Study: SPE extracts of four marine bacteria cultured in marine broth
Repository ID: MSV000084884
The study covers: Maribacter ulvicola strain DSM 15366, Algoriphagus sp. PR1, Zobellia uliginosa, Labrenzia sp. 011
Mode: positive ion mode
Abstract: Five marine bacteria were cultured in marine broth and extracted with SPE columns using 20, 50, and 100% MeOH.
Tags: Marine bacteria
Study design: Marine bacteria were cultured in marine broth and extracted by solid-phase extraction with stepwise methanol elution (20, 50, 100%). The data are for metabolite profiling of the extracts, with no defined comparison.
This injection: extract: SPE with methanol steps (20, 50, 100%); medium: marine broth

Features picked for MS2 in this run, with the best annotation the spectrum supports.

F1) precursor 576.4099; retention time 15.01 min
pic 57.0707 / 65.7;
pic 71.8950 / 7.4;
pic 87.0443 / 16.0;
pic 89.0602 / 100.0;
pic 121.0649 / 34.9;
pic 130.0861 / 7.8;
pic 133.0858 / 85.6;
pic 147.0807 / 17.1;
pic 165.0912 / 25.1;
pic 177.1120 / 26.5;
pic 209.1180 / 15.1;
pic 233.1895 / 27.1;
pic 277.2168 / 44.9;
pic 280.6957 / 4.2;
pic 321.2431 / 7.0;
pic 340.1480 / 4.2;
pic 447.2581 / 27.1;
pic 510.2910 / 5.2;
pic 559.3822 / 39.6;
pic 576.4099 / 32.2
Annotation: Composition C30H58NO9+; not identified further.
Peak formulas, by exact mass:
- 57.0707: C4H9+
- 87.0443: C4H7O2+
- 89.0602: C4H9O2+
- 121.0649: C8H9O+
- 133.0858: C6H13O3+
- 147.0807: C10H11O+
- 165.0912: C10H13O2+
- 177.1120: C8H17O4+
- 209.1180: C12H17O3+
- 233.1895: C16H25O+
- 277.2168: C18H29O2+
- 447.2581: C22H39O9+
- 559.3822: C30H55O9+ (loss of NH3)
- 576.4099: C30H58NO9+ (precursor)

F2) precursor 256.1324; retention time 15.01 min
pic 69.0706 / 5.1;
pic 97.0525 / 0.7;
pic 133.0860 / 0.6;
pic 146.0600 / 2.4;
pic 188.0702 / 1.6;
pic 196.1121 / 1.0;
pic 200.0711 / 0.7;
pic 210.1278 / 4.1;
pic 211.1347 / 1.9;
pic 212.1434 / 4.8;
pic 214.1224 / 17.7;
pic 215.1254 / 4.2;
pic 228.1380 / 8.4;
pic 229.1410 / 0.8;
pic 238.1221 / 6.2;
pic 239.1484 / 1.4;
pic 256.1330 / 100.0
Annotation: Composition C16H18NO2+; not identified further.
Peak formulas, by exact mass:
- 69.0706: C5H9+
- 146.0600: C9H8NO+
- 188.0702: C11H10NO2+ (loss of C5H8)
- 196.1121: C14H14N+ (loss of C2H4O2)
- 210.1278: C15H16N+ (loss of CH2O2)
- 211.1347: C15H17N+•
- 212.1434: C15H18N+ (loss of CO2)
- 214.1224: C14H16NO+ (loss of C2H2O)
- 228.1380: C15H18NO+ (loss of CO)
- 238.1221: C16H16NO+ (loss of H2O)
- 256.1330: C16H18NO2+ (precursor)

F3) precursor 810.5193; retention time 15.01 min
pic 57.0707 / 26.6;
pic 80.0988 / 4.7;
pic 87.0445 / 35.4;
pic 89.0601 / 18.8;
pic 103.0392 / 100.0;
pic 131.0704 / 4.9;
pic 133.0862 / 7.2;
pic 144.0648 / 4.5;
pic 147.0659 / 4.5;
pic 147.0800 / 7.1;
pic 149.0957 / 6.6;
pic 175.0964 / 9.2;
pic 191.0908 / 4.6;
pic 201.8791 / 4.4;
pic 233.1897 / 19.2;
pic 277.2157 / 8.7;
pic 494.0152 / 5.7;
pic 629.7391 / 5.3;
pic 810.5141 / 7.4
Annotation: Ion C40H76NO15+, likely [M+NH4]+ of C40H72O15; structure open. Likely class: Benzene and substituted derivatives.
Peak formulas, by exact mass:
- 57.0707: C4H9+
- 87.0445: C4H7O2+
- 89.0601: C4H9O2+
- 103.0392: C4H7O3+
- 131.0704: C6H11O3+
- 133.0862: C6H13O3+
- 147.0659: C6H11O4+
- 147.0800: C10H11O+
- 149.0957: C10H13O+
- 175.0964: C8H15O4+
- 191.0908: C8H15O5+
- 233.1897: C16H25O+
- 277.2157: C18H29O2+
- 810.5141: C40H76NO15+ (precursor)
Chance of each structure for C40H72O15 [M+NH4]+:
- CCCCCCCCc1ccc(OCCOCCOCCOCCOCCOCCOCCOCCOCCOCCOCCOCCOCC(=O)O)cc1 0.18
- CC(C)(C)CC(C)(C)c1ccc(OCCOCCOCCOCCOCCOCCOCCOCCOCCOCCOCCOCCOCC(=O)O)cc1 (in silico) 0.16
- something else 0.66

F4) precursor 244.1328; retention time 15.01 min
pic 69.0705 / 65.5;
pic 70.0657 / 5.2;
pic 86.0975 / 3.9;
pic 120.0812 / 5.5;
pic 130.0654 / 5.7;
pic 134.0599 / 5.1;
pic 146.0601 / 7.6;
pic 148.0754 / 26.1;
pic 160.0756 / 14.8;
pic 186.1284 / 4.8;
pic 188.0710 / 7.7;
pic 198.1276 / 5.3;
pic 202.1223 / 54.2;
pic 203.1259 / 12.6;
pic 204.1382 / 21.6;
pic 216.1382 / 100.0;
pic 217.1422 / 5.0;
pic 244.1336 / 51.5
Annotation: Composition C15H18NO2+; not identified further.
Peak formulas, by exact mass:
- 69.0705: C5H9+
- 70.0657: C4H8N+
- 120.0812: C8H10N+
- 130.0654: C9H8N+
- 134.0599: C8H8NO+
- 146.0601: C9H8NO+ (loss of C6H10O)
- 148.0754: C9H10NO+ (loss of C6H8O)
- 160.0756: C10H10NO+ (loss of C5H8O)
- 186.1284: C13H16N+ (loss of C2H2O2)
- 188.0710: C11H10NO2+ (loss of C4H8)
- 198.1276: C14H16N+ (loss of CH2O2)
- 202.1223: C13H16NO+ (loss of C2H2O)
- 216.1382: C14H18NO+ (loss of CO)
- 244.1336: C15H18NO2+ (precursor)

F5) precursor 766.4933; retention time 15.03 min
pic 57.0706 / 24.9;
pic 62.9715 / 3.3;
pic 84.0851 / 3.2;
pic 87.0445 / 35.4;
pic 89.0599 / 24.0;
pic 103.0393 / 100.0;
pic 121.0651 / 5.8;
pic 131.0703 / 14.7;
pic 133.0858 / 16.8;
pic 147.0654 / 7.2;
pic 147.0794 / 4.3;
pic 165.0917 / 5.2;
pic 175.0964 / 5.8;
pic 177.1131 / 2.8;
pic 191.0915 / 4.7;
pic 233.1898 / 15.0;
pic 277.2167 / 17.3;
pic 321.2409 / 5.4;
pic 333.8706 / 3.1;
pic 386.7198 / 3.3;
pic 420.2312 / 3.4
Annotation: Ion C38H72NO14+, likely [M+NH4]+ of C38H68O14; structure open. Likely class: Benzene and substituted derivatives.
Peak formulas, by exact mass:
- 57.0706: C4H9+
- 87.0445: C4H7O2+
- 89.0599: C4H9O2+
- 103.0393: C4H7O3+
- 121.0651: C8H9O+
- 131.0703: C6H11O3+
- 133.0858: C6H13O3+
- 147.0654: C6H11O4+
- 165.0917: C10H13O2+
- 175.0964: C8H15O4+
- 191.0915: C8H15O5+
- 233.1898: C16H25O+
- 277.2167: C18H29O2+
- 321.2409: C20H33O3+
Chance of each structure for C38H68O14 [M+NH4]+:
- CCCCCCCCc1ccc(OCCOCCOCCOCCOCCOCCOCCOCCOCCOCCOCCOCC(=O)O)cc1 0.16
- CC(C)(C)CC(C)(C)c1ccc(OCCOCCOCCOCCOCCOCCOCCOCCOCCOCCOCCOCC(=O)O)cc1 (in silico) 0.16
- something else 0.68

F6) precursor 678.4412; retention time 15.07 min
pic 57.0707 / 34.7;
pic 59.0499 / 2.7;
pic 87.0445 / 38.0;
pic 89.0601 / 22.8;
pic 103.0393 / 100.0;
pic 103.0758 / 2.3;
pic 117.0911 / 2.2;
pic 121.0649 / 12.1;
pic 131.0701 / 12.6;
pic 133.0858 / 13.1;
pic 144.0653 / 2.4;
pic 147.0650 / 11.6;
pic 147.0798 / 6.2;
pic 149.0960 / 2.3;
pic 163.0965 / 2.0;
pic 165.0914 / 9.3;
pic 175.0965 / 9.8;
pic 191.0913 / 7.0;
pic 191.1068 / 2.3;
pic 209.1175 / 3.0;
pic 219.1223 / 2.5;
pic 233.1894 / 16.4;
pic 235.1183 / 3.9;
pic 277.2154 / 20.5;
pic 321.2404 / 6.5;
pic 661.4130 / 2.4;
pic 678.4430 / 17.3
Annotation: Ion C34H64NO12+, likely [M+NH4]+ of C34H60O12; structure open.
Peak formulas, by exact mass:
- 57.0707: C4H9+
- 87.0445: C4H7O2+
- 89.0601: C4H9O2+
- 103.0393: C4H7O3+
- 121.0649: C8H9O+
- 131.0701: C6H11O3+
- 133.0858: C6H13O3+
- 147.0650: C6H11O4+
- 147.0798: C10H11O+
- 165.0914: C10H13O2+
- 175.0965: C8H15O4+
- 191.0913: C8H15O5+
- 233.1894: C16H25O+
- 277.2154: C18H29O2+
- 678.4430: C34H64NO12+ (precursor)
Chance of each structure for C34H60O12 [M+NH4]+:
- CC(C)(C)CC(C)(C)c1ccc(OCCOCCOCCOCCOCCOCCOCCOCCOCCOCC(=O)O)cc1 (in silico) 0.13
- CCCCCCCCc1ccc(OCCOCCOCCOCCOCCOCCOCCOCCOCCOCC(=O)O)cc1 0.09
- something else 0.78

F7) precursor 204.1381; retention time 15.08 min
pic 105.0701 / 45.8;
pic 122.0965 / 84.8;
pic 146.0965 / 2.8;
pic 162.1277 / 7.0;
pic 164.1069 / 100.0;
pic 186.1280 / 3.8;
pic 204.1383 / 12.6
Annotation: Ion C13H18NO+, likely [M+H]+ of C13H17NO; structure open. Likely class: Benzene and substituted derivatives.
Peak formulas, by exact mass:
- 105.0701: C8H9+ (loss of C5H9NO)
- 122.0965: C8H12N+ (loss of C5H6O)
- 162.1277: C11H16N+ (loss of C2H2O)
- 164.1069: C10H14NO+ (loss of C3H4)
- 204.1383: C13H18NO+ (precursor)

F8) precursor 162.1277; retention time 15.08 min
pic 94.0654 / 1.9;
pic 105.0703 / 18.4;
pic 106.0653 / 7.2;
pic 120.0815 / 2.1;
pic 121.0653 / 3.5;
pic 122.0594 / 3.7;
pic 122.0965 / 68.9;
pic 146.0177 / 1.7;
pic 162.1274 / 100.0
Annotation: Composition C11H16N+; not identified further.
Peak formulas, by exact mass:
- 105.0703: C8H9+ (loss of C3H7N)
- 106.0653: C7H8N+ (loss of C4H8)
- 122.0965: C8H12N+ (loss of C3H4)
- 162.1274: C11H16N+ (precursor)

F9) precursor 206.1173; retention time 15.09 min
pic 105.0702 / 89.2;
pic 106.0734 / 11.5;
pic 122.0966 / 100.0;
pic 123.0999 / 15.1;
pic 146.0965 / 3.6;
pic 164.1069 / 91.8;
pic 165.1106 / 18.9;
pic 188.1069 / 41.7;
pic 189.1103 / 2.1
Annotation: Ion C12H16NO2+, likely [M+H]+ of C12H15NO2; structure open.
Peak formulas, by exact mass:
- 105.0702: C8H9+
- 122.0966: C8H12N+ (loss of C4H4O2)
- 164.1069: C10H14NO+ (loss of C2H2O)
- 188.1069: C12H14NO+ (loss of H2O)

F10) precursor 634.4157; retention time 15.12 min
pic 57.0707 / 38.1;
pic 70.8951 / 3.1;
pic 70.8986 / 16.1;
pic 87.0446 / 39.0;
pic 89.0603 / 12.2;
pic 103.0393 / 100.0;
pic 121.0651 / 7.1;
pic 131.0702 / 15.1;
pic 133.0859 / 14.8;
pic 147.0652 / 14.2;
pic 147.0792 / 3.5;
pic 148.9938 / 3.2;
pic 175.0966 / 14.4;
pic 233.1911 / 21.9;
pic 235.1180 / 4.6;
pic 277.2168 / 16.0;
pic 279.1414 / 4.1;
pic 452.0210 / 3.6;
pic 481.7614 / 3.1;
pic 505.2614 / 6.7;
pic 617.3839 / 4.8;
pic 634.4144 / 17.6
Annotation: Ion C32H60NO11+, likely [M+NH4]+ of C32H56O11; structure open. Likely class: Benzene and substituted derivatives.
Peak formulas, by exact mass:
- 57.0707: C4H9+
- 87.0446: C4H7O2+
- 89.0603: C4H9O2+
- 103.0393: C4H7O3+
- 121.0651: C8H9O+
- 131.0702: C6H11O3+
- 133.0859: C6H13O3+
- 147.0652: C6H11O4+
- 175.0966: C8H15O4+
- 233.1911: C16H25O+
- 235.1180: C10H19O6+
- 277.2168: C18H29O2+
- 505.2614: C24H41O11+
- 634.4144: C32H60NO11+ (precursor)
Chance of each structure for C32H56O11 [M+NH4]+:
- CC(C)(C)CC(C)(C)c1ccc(OCCOCCOCCOCCOCCOCCOCCOCCOCC(=O)O)cc1 (in silico) 0.09
- CCCCCCCCc1ccccc1OCCOCCOCCOCCOCCOCCOCCOCCOCC(=O)O 0.06
- CCCCCCCCc1ccc(OCCOCCOCCOCCOCCOCCOCCOCCOCC(=O)O)cc1 0.03
- something else 0.82

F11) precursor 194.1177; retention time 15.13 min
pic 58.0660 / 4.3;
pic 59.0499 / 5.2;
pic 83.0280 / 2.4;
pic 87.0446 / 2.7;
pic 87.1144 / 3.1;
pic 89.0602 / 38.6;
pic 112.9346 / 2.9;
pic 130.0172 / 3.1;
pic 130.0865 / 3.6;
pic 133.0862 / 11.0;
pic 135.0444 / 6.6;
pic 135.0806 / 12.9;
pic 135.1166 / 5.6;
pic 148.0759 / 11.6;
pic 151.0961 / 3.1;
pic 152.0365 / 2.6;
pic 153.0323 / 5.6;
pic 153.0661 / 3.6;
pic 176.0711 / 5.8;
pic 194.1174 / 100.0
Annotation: Ion C11H16NO2+, likely [M+H]+ of C11H15NO2; structure open.
Peak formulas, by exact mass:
- 58.0660: C3H8N+
- 59.0499: C3H7O+
- 87.0446: C4H7O2+
- 130.0865: C6H12NO2+ (loss of C5H4)
- 135.0444: C8H7O2+ (loss of C3H9N)
- 135.0806: C9H11O+ (loss of C2H5NO)
- 135.1166: C10H15+ (loss of CHNO2)
- 148.0759: C9H10NO+ (loss of C2H6O)
- 194.1174: C11H16NO2+ (precursor)

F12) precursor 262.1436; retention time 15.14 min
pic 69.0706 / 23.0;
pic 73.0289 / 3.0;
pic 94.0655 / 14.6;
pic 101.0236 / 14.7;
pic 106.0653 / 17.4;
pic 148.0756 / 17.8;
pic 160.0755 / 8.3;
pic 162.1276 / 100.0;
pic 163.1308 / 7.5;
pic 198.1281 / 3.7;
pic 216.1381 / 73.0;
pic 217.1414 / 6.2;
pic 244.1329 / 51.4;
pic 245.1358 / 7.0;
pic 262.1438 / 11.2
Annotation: Ion C15H20NO3+, likely [M+H]+ of C15H19NO3; structure open. Likely class: Benzene and substituted derivatives.
Peak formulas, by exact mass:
- 69.0706: C5H9+
- 94.0655: C6H8N+
- 101.0236: C4H5O3+
- 106.0653: C7H8N+
- 148.0756: C9H10NO+
- 160.0755: C10H10NO+
- 162.1276: C11H16N+
- 216.1381: C14H18NO+ (loss of CH2O2)
- 244.1329: C15H18NO2+ (loss of H2O)
- 262.1438: C15H20NO3+ (precursor)
Chance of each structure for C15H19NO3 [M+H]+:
- 4-(4-cyclopentylanilino)-4-oxobutanoic acid, O=C(O)CCC(=O)Nc1ccc(C2CCCC2)cc1 0.30
- something else 0.70
